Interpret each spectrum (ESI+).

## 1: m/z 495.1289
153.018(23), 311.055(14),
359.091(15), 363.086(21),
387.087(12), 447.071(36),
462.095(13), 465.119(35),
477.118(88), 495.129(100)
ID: Ion formula C26H23O10+; adduct and structure open. Collision energy 27.5.

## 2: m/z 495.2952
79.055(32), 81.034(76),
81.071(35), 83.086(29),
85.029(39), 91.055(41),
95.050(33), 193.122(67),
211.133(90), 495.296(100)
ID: Best ion formula, uncertain: C27H43O8+. Collision energy 27.5.

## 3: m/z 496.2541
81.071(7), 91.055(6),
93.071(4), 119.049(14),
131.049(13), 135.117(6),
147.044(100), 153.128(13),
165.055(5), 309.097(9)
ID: C25H38NO9+; most likely C25H34O9 as [M+NH4]+. No structure assigned. Collision energy 27.5.

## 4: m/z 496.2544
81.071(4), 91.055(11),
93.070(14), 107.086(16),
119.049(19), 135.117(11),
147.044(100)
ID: C25H38NO9+; most likely C25H34O9 as [M+NH4]+. No structure assigned. Collision energy 27.5.

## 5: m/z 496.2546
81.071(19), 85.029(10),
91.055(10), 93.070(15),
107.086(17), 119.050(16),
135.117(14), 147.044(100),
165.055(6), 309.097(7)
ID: C25H38NO9+; most likely C25H34O9 as [M+NH4]+. No structure assigned. Collision energy 27.5.

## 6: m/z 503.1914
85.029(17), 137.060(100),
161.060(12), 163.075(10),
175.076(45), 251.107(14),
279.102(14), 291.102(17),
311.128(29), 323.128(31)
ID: Ion formula C26H31O10+; adduct and structure open. Collision energy 27.5.

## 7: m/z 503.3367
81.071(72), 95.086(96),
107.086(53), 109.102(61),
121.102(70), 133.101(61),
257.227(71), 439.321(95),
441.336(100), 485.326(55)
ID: Ion formula C30H47O6+; adduct and structure open. Collision energy 27.5.

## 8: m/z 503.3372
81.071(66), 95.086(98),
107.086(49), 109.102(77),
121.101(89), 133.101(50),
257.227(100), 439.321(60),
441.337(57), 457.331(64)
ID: Ion formula C30H47O6+; adduct and structure open. Collision energy 27.5.

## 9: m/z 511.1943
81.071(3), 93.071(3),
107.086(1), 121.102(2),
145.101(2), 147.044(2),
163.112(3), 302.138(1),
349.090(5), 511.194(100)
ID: C26H32NaO9+; most likely C26H32O9 as [M+Na]+. No structure assigned. Collision energy 27.5.

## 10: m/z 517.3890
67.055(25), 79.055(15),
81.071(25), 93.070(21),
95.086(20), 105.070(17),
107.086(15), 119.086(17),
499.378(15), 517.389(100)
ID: Ion formula C32H53O5+; adduct and structure open. Collision energy 27.5.

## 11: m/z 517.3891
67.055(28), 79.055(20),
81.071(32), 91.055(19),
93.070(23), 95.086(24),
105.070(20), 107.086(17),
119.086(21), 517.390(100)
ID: Ion formula C32H53O5+; adduct and structure open. Collision energy 27.5.

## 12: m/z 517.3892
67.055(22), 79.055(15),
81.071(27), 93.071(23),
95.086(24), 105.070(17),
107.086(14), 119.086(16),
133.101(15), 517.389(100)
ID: Ion formula C32H53O5+; adduct and structure open. Collision energy 27.5.

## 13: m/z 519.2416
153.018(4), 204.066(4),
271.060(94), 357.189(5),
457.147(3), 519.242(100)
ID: No confident match or formula. Collision energy 27.5.

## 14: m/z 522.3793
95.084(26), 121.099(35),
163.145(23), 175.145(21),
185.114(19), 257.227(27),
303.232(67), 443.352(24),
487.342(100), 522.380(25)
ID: No confident match or formula. Collision energy 27.5.

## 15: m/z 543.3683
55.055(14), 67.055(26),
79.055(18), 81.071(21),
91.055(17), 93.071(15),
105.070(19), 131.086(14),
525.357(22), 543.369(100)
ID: Ion formula C33H51O6+; adduct and structure open. Collision energy 27.5.

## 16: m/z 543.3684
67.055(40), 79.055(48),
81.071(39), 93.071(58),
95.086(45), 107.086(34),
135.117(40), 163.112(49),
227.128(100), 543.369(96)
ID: Ion formula C33H51O6+; adduct and structure open. Collision energy 27.5.

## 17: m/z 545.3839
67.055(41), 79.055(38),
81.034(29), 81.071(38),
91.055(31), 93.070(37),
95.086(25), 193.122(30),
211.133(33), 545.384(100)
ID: Ion formula C33H53O6+; adduct and structure open. Collision energy 27.5.

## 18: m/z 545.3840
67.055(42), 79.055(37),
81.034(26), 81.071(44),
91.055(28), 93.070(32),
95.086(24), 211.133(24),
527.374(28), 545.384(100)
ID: Ion formula C33H53O6+; adduct and structure open. Collision energy 27.5.

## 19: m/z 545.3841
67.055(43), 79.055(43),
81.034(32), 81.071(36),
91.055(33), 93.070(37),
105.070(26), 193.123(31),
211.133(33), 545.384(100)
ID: Ion formula C33H53O6+; adduct and structure open. Collision energy 27.5.

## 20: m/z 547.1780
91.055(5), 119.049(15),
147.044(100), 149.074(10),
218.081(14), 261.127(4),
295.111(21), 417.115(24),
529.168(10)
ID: No annotation. Collision energy 27.5.

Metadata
Source given for the study: Salix chienii
MS platform: Q Exactive
Study: Reference metabolome of Salix chienii, several tissues, redundant spectra removed
